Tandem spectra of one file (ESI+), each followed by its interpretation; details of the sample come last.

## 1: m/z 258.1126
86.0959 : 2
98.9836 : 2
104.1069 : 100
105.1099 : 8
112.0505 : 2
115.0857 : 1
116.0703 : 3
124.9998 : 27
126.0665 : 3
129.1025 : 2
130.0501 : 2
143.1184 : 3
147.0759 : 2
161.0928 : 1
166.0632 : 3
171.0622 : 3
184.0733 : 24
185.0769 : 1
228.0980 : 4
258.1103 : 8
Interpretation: Putatively Glycero-3-phosphocholine (C8H20NO6P, [M+H]+): C[N+](C)(C)CCOP(=O)([O-])OCC(O)CO. Compound class: Lipids and lipid-like molecules > Glycerophospholipids. Retention time: 2.3 min.
Fragment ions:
m/z 86.0959 C5H12N+ loss of C3H9O6P
m/z 104.1069 C5H14NO+ loss of C3H7O5P
m/z 124.9998 C2H6O4P+ loss of C6H15NO2
m/z 166.0632 C5H13NO3P+ loss of C3H8O3
m/z 184.0733 C5H15NO4P+ loss of C3H6O2
m/z 258.1103 C8H21NO6P+ precursor

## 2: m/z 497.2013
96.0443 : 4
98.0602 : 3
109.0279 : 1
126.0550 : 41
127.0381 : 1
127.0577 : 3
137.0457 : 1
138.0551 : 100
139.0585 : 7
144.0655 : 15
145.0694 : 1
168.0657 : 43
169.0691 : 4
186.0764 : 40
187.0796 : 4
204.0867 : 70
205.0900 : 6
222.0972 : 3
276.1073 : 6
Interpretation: Putatively (NAG)(NAM)-None (C19H32N2O13, [M+H]+): CC(=O)NC1C(OC2C(CO)OC(O)C(NC(C)=O)C2OC(C)C(=O)O)OC(CO)C(O)C1O. Belongs to Organic oxygen compounds / Organooxygen compounds. Retention time: 2.6 min.
Fragment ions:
m/z 126.0550 C6H8NO2+
m/z 138.0551 C7H8NO2+
m/z 144.0655 C6H10NO3+
m/z 168.0657 C8H10NO3+
m/z 186.0764 C8H12NO4+
m/z 204.0867 C8H14NO5+ HexNAc oxonium

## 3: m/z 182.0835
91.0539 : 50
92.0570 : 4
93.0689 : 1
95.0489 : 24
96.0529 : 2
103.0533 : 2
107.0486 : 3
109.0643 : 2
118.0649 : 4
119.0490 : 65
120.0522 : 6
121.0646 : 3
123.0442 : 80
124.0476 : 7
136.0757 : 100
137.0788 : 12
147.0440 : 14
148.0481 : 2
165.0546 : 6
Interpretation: Best structure, with high confidence: Tyrosine, NC(Cc1ccc(O)cc1)C(=O)O (C9H11NO3, [M+H]+). Class: Carboxylic acids and derivatives. (p = 0.91). Retention time: 2.8 min.
Fragment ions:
m/z 91.0539 C7H7+ benzyl/tropylium
m/z 95.0489 C6H7O+ (*c1ccc(O)cc1)
m/z 119.0490 C8H7O+ loss of CH5NO2
m/z 123.0442 C7H7O2+ loss of C2H5NO
m/z 136.0757 C8H10NO+ tyrosine immonium
m/z 147.0440 C9H7O2+ loss of H2O + NH3
m/z 165.0546 C9H9O3+ loss of NH3
Structure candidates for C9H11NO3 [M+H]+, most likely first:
Tyrosine, NC(Cc1ccc(O)cc1)C(=O)O, p=91%
not listed, p=9%

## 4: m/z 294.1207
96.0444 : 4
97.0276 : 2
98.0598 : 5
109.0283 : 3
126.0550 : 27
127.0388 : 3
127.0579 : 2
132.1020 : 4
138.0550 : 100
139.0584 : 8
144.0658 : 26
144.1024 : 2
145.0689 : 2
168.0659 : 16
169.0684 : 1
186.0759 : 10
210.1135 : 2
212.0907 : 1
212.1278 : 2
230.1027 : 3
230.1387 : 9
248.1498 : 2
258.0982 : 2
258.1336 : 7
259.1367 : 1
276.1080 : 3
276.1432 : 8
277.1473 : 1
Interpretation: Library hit: N-Acetylmuramic Acid; C11H19NO8; [M+H]+; O1C(O)C(N=C(C)O)C(OC(C)C(=O)O)C(O)C1CO. Belongs to Organooxygen compounds. Retention time: 2.9 min.
Fragment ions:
m/z 96.0444 C5H6NO+ loss of C6H14O7
m/z 97.0276 C5H5O2+ loss of C6H15NO6
m/z 98.0598 C5H8NO+ loss of C6H12O7
m/z 109.0283 C6H5O2+ loss of C5H15NO6
m/z 126.0550 C6H8NO2+ loss of C5H12O6
m/z 127.0388 C6H7O3+ loss of C5H13NO5
m/z 138.0550 C7H8NO2+ loss of C4H12O6
m/z 144.0658 C6H10NO3+ loss of C5H10O5
m/z 168.0659 C8H10NO3+ loss of C3H10O5
m/z 186.0759 C8H12NO4+ loss of C3H8O4
m/z 276.1080 C11H18NO7+ loss of H2O

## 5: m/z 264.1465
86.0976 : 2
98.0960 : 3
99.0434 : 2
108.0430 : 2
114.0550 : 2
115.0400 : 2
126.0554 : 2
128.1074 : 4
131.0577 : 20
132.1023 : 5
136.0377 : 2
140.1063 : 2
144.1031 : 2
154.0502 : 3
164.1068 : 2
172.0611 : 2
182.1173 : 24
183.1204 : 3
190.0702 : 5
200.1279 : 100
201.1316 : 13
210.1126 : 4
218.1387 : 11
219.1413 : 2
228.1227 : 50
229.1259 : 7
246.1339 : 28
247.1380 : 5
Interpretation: Level 3: related to the [M+H]+ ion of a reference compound, CC(C)CC(NC(C=O)C(O)C(O)C(O)CO)C(=O)O, with -CH2O (-30.0106 Da). Ion C11H22NO6+, neutral C11H21NO6. The formula is firmer than the structure. Retention time: 3.0 min.
Fragment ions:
m/z 98.0960 C6H12N+ loss of C5H10O6
m/z 99.0434 C5H7O2+ loss of C6H15NO4
m/z 114.0550 C5H8NO2+ loss of C6H14O4
m/z 126.0554 C6H8NO2+ loss of C5H14O4
m/z 128.1074 C7H14NO+ loss of C4H8O5
m/z 132.1023 C6H14NO2+ loss of C5H8O4
m/z 140.1063 C8H14NO+ loss of C3H8O5
m/z 164.1068 C10H14NO+ loss of CH8O5
m/z 182.1173 C10H16NO2+ loss of CH6O4
m/z 190.0702 C7H12NO5+ loss of C4H10O
m/z 200.1279 C10H18NO3+ loss of CH2O2 + H2O
m/z 210.1126 C11H16NO3+ loss of 3 H2O
m/z 218.1387 C10H20NO4+ loss of CH2O2
m/z 228.1227 C11H18NO4+ loss of 2 H2O
m/z 246.1339 C11H20NO5+ loss of H2O

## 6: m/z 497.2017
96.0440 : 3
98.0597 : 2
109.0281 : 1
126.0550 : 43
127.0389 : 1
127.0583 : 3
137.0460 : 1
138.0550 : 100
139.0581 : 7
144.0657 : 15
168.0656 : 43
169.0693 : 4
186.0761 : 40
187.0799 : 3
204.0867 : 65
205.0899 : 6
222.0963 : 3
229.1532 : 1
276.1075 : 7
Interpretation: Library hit: (NAG)(NAM)-None; C19H32N2O13; [M+H]+; CC(=O)NC1C(OC2C(CO)OC(O)C(NC(C)=O)C2OC(C)C(=O)O)OC(CO)C(O)C1O. (Organic oxygen compounds > Organooxygen compounds). Retention time: 3.2 min.
Fragment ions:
m/z 126.0550 C6H8NO2+
m/z 138.0550 C7H8NO2+
m/z 144.0657 C6H10NO3+
m/z 168.0656 C8H10NO3+
m/z 186.0761 C8H12NO4+
m/z 204.0867 C8H14NO5+ HexNAc oxonium

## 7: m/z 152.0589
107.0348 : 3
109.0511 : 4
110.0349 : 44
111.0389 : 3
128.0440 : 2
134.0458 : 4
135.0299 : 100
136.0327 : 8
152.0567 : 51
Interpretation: Ion formula C5H6N5O+; adduct and structure open. Class: Imidazopyrimidines. (p = 1.00). Retention time: 3.4 min.
Fragment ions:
m/z 109.0511 C4H5N4+ loss of HNCO
m/z 110.0349 C4H4N3O+ loss of CH2N2
m/z 135.0299 C5H3N4O+ loss of NH3
m/z 152.0567 C5H6N5O+ precursor

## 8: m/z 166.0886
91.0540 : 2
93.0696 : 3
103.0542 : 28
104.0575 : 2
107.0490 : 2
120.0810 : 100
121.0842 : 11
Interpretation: Best structure, with high confidence: Phenylalanine, NC(Cc1ccccc1)C(=O)O (C9H11NO2, [M+H]+). Class: Carboxylic acids and derivatives. (p = 0.94). Retention time: 3.7 min.
Fragment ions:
m/z 103.0542 C8H7+ loss of CH5NO2
m/z 120.0810 C8H10N+ phenylalanine immonium
Structure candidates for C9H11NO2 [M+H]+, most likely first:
Phenylalanine, NC(Cc1ccccc1)C(=O)O, p=94%
not listed, p=6%

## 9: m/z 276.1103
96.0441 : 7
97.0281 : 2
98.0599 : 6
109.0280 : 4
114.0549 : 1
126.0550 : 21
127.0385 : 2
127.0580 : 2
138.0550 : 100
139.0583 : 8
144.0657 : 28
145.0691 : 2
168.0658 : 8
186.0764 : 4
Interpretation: Ion formula C11H18NO7+; adduct and structure open. Class: Organooxygen compounds. (p = 1.00). Retention time: 4.1 min.
Fragment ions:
m/z 96.0441 C5H6NO+ loss of C6H12O6
m/z 98.0599 C5H8NO+ loss of C6H10O6
m/z 126.0550 C6H8NO2+ loss of C5H10O5
m/z 138.0550 C7H8NO2+ loss of C4H10O5
m/z 144.0657 C6H10NO3+ loss of C5H8O4
m/z 168.0658 C8H10NO3+ loss of C3H8O4
m/z 186.0764 C8H12NO4+ loss of C3H6O3

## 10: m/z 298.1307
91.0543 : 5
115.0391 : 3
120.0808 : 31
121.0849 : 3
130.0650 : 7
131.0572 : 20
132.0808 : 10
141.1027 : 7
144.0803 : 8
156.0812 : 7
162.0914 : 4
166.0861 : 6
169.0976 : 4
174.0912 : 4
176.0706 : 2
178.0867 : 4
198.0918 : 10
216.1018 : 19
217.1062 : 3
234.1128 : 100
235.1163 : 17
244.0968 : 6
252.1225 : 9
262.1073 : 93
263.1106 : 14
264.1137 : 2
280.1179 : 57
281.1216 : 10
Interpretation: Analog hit: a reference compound | O=CC(NC(Cc1ccccc1)C(=O)O)C(O)C(O)C(O)CO | [M+H]+ | delta -30.0106 | -CH2O. So [M+H]+ of C14H19NO6. The link is tentative. Retention time: 4.3 min.
Fragment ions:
m/z 91.0543 C7H7+
m/z 120.0808 C8H10N+ loss of C6H10O6
m/z 130.0650 C9H8N+ loss of C5H12O6
m/z 132.0808 C9H10N+ loss of C5H10O6
m/z 144.0803 C10H10N+ loss of C4H10O6
m/z 156.0812 C11H10N+ loss of C3H10O6
m/z 162.0914 C10H12NO+ loss of C4H8O5
m/z 166.0861 C9H12NO2+ loss of C5H8O4
m/z 174.0912 C11H12NO+ loss of C3H8O5
m/z 178.0867 C10H12NO2+ loss of C4H8O4
m/z 198.0918 C13H12NO+ loss of CH8O5
m/z 216.1018 C13H14NO2+ loss of CH6O4
m/z 234.1128 C13H16NO3+ loss of CH2O2 + H2O
m/z 244.0968 C14H14NO3+ loss of 3 H2O
m/z 252.1225 C13H18NO4+ loss of CH2O2
m/z 262.1073 C14H16NO4+ loss of 2 H2O
m/z 280.1179 C14H18NO5+ loss of H2O

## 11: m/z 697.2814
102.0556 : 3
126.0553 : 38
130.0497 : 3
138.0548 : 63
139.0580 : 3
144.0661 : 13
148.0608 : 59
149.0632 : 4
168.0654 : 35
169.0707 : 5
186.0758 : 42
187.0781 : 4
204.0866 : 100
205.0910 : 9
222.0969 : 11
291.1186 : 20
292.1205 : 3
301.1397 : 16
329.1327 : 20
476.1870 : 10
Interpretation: [M+H]+, C27H44N4O17, C1(CO)OC(OC2C(CO)OC(O)C(NC(C)=O)C2OC(C)C(=O)NC(C)C(=O)NC(CCC(=O)O)C(=O)O)C(NC(C)=O)C(O)C1O, (NAG)(NAM)-Ae [level 2]. Retention time: 5.2 min.
Fragment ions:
m/z 102.0556 C4H8NO2+
m/z 126.0553 C6H8NO2+
m/z 130.0497 C5H8NO3+
m/z 138.0548 C7H8NO2+
m/z 144.0661 C6H10NO3+
m/z 148.0608 C5H10NO4+ (*NC(CCC(=O)O)C(=O)O)
m/z 168.0654 C8H10NO3+
m/z 186.0758 C8H12NO4+
m/z 204.0866 C8H14NO5+ HexNAc oxonium
m/z 222.0969 C8H16NO6+ (*OC1OC(CO)C(O)C(O)C1NC(C)=O)
m/z 291.1186 C11H19N2O7+ (*OC(C)C(=O)NC(C)C(=O)NC(CCC(=O)O)C(=O)O)
m/z 301.1397 C13H21N2O6+
m/z 476.1870 C19H30N3O11+

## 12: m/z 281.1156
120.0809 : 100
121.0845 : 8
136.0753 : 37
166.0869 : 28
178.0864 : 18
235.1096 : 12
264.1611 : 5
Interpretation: Ion C13H17N2O5+, likely [M+H]+ of C13H16N2O5; structure open. (p = 0.97). Retention time: 6.5 min.
Fragment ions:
m/z 120.0809 C8H10N+ loss of C5H7NO5
m/z 136.0753 C8H10NO+ loss of C5H7NO4
m/z 166.0869 C9H12NO2+ loss of C4H5NO3
m/z 178.0864 C10H12NO2+ loss of C3H5NO3
Structure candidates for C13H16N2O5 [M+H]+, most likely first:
Asp-Phe, NC(CC(=O)O)C(=O)NC(Cc1ccccc1)C(=O)O, p=30%
H-phe-asp-oh, NC(Cc1ccccc1)C(=O)NC(CC(=O)O)C(=O)O, p=18%
not listed, p=52%

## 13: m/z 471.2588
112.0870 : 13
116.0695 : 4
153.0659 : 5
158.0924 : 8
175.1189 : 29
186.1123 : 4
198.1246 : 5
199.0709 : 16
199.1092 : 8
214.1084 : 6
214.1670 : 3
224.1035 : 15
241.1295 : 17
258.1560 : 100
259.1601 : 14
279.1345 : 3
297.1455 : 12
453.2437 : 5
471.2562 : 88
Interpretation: Not annotated. Retention time: 8.5 min.

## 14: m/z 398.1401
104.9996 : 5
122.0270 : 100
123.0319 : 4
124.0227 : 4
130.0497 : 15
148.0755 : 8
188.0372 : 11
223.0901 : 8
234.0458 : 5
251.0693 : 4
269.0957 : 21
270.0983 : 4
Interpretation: Level 3: related to the [M+H]+ ion of gamma-Glutamylcysteine, NC(CCC(O)=NC(CS)C(=O)O)C(=O)O, with +C9H9NO (+147.0684 Da). Likely C17H23N3O6S, observed as [M+H]+. The formula is firmer than the structure. Retention time: 12.1 min.
Fragment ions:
m/z 104.9996 C3H5O2S+
m/z 122.0270 C3H8NO2S+
m/z 130.0497 C5H8NO3+
m/z 188.0372 C7H10NO3S+
m/z 223.0901 C11H15N2OS+ loss of C6H9NO5
m/z 269.0957 C12H17N2O3S+ loss of C5H7NO3

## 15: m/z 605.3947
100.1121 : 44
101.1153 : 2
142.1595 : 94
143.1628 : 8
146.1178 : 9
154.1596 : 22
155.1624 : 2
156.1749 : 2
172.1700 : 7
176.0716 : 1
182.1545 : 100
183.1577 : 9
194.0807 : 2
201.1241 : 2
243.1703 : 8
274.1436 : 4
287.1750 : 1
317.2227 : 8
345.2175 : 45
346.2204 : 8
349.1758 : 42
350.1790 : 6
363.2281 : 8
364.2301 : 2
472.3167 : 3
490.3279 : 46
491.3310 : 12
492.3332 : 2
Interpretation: Ion C32H53N4O7+, likely [M+H]+ of C32H52N4O7; structure open. Class: Peptidomimetics. (p = 1.00). Retention time: 14.4 min.
Fragment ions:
m/z 100.1121 C6H14N+
m/z 142.1595 C9H20N+
m/z 146.1178 C7H16NO2+
m/z 154.1596 C10H20N+
m/z 172.1700 C10H22NO+
m/z 182.1545 C11H20NO+
m/z 243.1703 C12H23N2O3+
m/z 317.2227 C19H29N2O2+
m/z 345.2175 C20H29N2O3+
m/z 349.1758 C18H25N2O5+
m/z 363.2281 C20H31N2O4+
m/z 490.3279 C27H44N3O5+ loss of C5H9NO2
Structure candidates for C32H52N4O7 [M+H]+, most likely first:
Microginin KR604, CCCCCCCC(NC)C(O)C(=O)NC(Cc1ccc(O)cc1)C(=O)N(C)C(CC(C)C)C(=O)N1CCCC1C(=O)O, p=48%
not listed, p=52%

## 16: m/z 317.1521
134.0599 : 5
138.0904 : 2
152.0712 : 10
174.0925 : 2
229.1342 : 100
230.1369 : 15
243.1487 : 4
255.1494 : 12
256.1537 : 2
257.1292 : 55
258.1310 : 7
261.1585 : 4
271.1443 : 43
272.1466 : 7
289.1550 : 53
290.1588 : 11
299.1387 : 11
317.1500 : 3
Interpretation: Ion C17H21N2O4+, likely [M+H]+ of C17H20N2O4; structure open. Class: Tetrapyrroles and derivatives. (p = 0.85). Retention time: 16.1 min.
Fragment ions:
m/z 134.0599 C8H8NO+ loss of C9H13NO3
m/z 152.0712 C8H10NO2+ loss of C9H11NO2
m/z 229.1342 C14H17N2O+ loss of C3H4O3
m/z 243.1487 C15H19N2O+ loss of C2H2O3
m/z 255.1494 C16H19N2O+ loss of CH2O3
m/z 257.1292 C15H17N2O2+ loss of C2H4O2
m/z 261.1585 C15H21N2O2+ loss of C2O2
m/z 271.1443 C16H19N2O2+ loss of CH2O2
m/z 289.1550 C16H21N2O3+ loss of CO
m/z 299.1387 C17H19N2O3+ loss of H2O
m/z 317.1500 C17H21N2O4+ precursor
Structure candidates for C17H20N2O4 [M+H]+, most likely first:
CCC1=C(C)C(=O)NC1=Cc1[nH]c(C=O)c(CCC(=O)O)c1C (in silico), p=11%
CCC1=C(C)C(=Cc2[nH]c(C=O)c(CCC(=O)O)c2C)NC1=O (in silico), p=5%
not listed, p=84%

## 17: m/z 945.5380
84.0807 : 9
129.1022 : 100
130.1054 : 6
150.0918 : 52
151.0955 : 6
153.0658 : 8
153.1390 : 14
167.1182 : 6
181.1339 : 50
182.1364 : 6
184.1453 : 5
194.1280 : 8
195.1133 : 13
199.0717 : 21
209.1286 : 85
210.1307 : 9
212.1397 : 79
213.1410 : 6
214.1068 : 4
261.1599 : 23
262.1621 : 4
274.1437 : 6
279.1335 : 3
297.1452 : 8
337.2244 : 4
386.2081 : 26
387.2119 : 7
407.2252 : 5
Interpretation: Ion formula C46H73N8O13+; adduct and structure open. Class: Peptidomimetics. (p = 0.92). Retention time: 16.2 min.
Fragment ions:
m/z 84.0807 C5H10N+
m/z 129.1022 C6H13N2O+
m/z 150.0918 C9H12NO+
m/z 153.0658 C7H9N2O2+
m/z 153.1390 C9H17N2+
m/z 167.1182 C9H15N2O+
m/z 181.1339 C10H17N2O+
m/z 184.1453 C9H18N3O+
m/z 194.1280 C10H16N3O+
m/z 195.1133 C10H15N2O2+
m/z 209.1286 C11H17N2O2+
m/z 212.1397 C10H18N3O2+
m/z 261.1599 C15H21N2O2+
m/z 274.1437 C16H20NO3+
m/z 337.2244 C17H29N4O3+

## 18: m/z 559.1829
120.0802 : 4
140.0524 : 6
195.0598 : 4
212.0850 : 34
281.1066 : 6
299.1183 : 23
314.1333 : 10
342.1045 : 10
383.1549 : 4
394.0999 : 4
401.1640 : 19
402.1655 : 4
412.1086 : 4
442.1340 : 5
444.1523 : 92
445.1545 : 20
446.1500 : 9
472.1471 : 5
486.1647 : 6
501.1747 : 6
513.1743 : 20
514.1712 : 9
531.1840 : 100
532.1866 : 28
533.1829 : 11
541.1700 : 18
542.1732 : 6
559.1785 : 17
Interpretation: Ion C25H31N6O5S2+, likely [M+H]+ of C25H30N6O5S2; structure open. (p = 0.96). Retention time: 17.2 min.
Fragment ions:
m/z 140.0524 C7H10NS+
m/z 212.0850 C9H14N3OS+
m/z 442.1340 C24H20N5O2S+ loss of CH11NO3S
m/z 444.1523 C21H26N5O2S2+ loss of C4H5NO3
m/z 446.1500 C20H24N5O5S+ loss of C5H7NS
m/z 472.1471 C22H26N5O3S2+ loss of C3H5NO2
m/z 501.1747 C23H29N6O3S2+ loss of C2H2O2
m/z 513.1743 C24H29N6O3S2+ loss of CH2O2
m/z 531.1840 C24H31N6O4S2+ loss of CO
m/z 541.1700 C25H29N6O4S2+ loss of H2O
m/z 559.1785 C25H31N6O5S2+ precursor

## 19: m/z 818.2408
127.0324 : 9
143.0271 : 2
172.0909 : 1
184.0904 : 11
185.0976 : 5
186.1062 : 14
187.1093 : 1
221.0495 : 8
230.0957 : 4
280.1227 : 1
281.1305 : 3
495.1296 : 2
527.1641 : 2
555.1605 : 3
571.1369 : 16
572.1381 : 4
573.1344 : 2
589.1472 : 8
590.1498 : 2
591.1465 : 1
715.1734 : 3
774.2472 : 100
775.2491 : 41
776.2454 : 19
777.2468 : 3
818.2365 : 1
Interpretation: Unassigned. Retention time: 17.3 min.

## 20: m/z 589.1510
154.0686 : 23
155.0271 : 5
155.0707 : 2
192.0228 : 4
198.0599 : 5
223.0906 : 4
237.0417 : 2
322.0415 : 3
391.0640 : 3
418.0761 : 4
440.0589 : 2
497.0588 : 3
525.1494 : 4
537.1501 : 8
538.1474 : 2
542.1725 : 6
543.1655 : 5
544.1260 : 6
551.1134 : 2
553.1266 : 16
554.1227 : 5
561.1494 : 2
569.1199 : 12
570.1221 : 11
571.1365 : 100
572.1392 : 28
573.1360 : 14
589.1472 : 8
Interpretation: Best formula C24H25FN8O5S2 as [M+H]+; not identified further. Retention time: 19.5 min.
Fragment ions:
m/z 154.0686 C8H12NS+
m/z 155.0271 C6H7N2OS+
m/z 192.0228 C8H6N3OS+
m/z 544.1260 C23H23FN7O4S2+ loss of CH3NO
m/z 553.1266 C24H22FN8O3S2+ loss of 2 H2O
m/z 571.1365 C24H24FN8O4S2+ loss of H2O
m/z 589.1472 C24H26FN8O5S2+ precursor

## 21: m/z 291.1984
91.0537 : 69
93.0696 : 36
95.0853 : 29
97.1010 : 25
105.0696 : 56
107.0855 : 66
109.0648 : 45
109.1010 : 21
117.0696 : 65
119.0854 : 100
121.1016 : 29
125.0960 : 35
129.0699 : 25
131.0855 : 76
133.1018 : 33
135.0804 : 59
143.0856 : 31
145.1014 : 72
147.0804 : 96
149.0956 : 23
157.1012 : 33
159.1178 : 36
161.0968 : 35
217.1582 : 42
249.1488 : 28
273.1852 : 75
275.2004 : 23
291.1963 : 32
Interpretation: Ion formula C18H27O3+; adduct and structure open. (p = 1.00). Retention time: 19.8 min.
Fragment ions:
m/z 91.0537 C7H7+
m/z 93.0696 C7H9+ loss of C11H18O3
m/z 95.0853 C7H11+ loss of C11H16O3
m/z 97.1010 C7H13+ loss of C11H14O3
m/z 105.0696 C8H9+ loss of C10H18O3
m/z 107.0855 C8H11+ loss of C10H16O3
m/z 109.0648 C7H9O+ loss of C11H18O2
m/z 109.1010 C8H13+ loss of C10H14O3
m/z 117.0696 C9H9+ loss of C9H18O3
m/z 119.0854 C9H11+ loss of C9H16O3
m/z 121.1016 C9H13+ loss of C9H14O3
m/z 125.0960 C8H13O+ loss of C10H14O2
m/z 129.0699 C10H9+ loss of C8H18O3
m/z 131.0855 C10H11+ loss of C8H16O3
m/z 133.1018 C10H13+ loss of C8H14O3
m/z 135.0804 C9H11O+ loss of C9H16O2
m/z 143.0856 C11H11+ loss of C7H16O3
m/z 145.1014 C11H13+ loss of C7H14O3
m/z 147.0804 C10H11O+ loss of C8H16O2
m/z 149.0956 C10H13O+ loss of C8H14O2
m/z 157.1012 C12H13+ loss of C6H14O3
m/z 159.1178 C12H15+ loss of C6H12O3
m/z 161.0968 C11H13O+ loss of C7H14O2
m/z 217.1582 C15H21O+ loss of C3H6O2
m/z 249.1488 C15H21O3+ loss of C3H6
m/z 273.1852 C18H25O2+ loss of H2O
m/z 291.1963 C18H27O3+ precursor

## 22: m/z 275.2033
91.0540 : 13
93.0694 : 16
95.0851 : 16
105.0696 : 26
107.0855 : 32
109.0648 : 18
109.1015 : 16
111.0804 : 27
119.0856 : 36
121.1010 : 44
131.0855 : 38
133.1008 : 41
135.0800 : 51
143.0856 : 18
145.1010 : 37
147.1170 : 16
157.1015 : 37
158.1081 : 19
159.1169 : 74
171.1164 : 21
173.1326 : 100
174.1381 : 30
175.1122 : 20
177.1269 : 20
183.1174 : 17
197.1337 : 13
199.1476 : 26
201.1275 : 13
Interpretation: Ion formula C18H27O2+; adduct and structure open. Class: Prenol lipids. (p = 1.00). Retention time: 20.9 min.
Fragment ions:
m/z 91.0540 C7H7+ loss of C11H20O2
m/z 93.0694 C7H9+ loss of C11H18O2
m/z 95.0851 C7H11+ loss of C11H16O2
m/z 105.0696 C8H9+ loss of C10H18O2
m/z 107.0855 C8H11+ loss of C10H16O2
m/z 109.0648 C7H9O+ loss of C11H18O
m/z 109.1015 C8H13+ loss of C10H14O2
m/z 111.0804 C7H11O+ loss of C11H16O
m/z 119.0856 C9H11+ loss of C9H16O2
m/z 121.1010 C9H13+ loss of C9H14O2
m/z 131.0855 C10H11+ loss of C8H16O2
m/z 133.1008 C10H13+ loss of C8H14O2
m/z 135.0800 C9H11O+ loss of C9H16O
m/z 143.0856 C11H11+ loss of C7H16O2
m/z 145.1010 C11H13+ loss of C7H14O2
m/z 147.1170 C11H15+ loss of C7H12O2
m/z 157.1015 C12H13+ loss of C6H14O2
m/z 158.1081 C12H14+•
m/z 159.1169 C12H15+ loss of C6H12O2
m/z 171.1164 C13H15+ loss of C5H12O2
m/z 173.1326 C13H17+ loss of C5H10O2
m/z 175.1122 C12H15O+ loss of C6H12O
m/z 177.1269 C12H17O+ loss of C6H10O
m/z 199.1476 C15H19+ loss of C3H8O2
m/z 201.1275 C14H17O+ loss of C4H10O

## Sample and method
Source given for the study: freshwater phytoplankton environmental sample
Acquired on: impact
Study design: Phytoplankton and cyanopeptide profiles were studied in three hypertrophic fishponds sampled monthly from April to September. Plankton-net biomass extracts were analysed by LC-MS/MS and GNPS molecular networking.
Preparation in this study: Freeze-dried plankton biomass (~20 mg) ground and extracted 3x with 75% MeOH, evaporated, dissolved in DMSO (4 mg/mL). UHPLC C18 Kinetex column, water/acetonitrile with 0.1% formic acid, Bruker Impact HD ESI-QTOF MS/MS.
Setting: eutrophic fishpond
Method: C18 reversed-phase, ESI positive, Bruker Impact HD QTOF
Extract: 75% methanol in water
Material: plankton net biomass from pond surface water
Data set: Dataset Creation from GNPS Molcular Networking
Keywords: cyanobacteria, cyanopeptides, eutrophication, harmful bloom
